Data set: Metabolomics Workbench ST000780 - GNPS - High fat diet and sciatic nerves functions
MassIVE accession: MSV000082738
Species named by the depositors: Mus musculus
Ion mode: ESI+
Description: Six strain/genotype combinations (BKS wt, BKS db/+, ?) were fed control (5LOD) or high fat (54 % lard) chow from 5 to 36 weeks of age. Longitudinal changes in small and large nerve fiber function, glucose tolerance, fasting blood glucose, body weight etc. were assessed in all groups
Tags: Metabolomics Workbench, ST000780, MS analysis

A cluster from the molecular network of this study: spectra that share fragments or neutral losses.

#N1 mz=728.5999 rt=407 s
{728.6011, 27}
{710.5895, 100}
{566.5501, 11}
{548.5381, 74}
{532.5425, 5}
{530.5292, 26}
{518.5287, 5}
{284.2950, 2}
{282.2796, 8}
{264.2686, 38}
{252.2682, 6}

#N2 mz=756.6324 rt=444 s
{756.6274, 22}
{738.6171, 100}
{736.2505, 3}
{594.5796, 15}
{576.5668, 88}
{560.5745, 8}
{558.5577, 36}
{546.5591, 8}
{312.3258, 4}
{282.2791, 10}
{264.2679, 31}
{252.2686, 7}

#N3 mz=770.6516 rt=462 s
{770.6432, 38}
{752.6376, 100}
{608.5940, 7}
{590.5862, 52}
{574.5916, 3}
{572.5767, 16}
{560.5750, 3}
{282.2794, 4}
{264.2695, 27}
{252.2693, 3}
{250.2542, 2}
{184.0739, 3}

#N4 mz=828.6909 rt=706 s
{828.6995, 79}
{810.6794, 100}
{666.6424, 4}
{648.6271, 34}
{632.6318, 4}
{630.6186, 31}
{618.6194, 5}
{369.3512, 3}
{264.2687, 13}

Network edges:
N2 - N1: 28.0325 (+C2H4)
N3 - N1: 42.0517 (+C3H6)
N4 - N1: 100.0910 (+C6H12O)

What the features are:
N1: [M+H]+ of HexCer 18:1;O2/18:0, C42H81NO8 (rule-based lipid annotation). Double-bond positions are not determined.
N2: Lipid: HexCer 18:1;O2/20:0 (C44H85NO8, [M+H]+).
N3: Ion formula C45H88NO8+; adduct and structure open.
N4: Fragments: 810.6794 C48H92NO8+, 648.6271 C42H82NO3+. C48H94NO9+; most likely C48H93NO9 as [M+H]+. No structure assigned. Confidence 1.00.
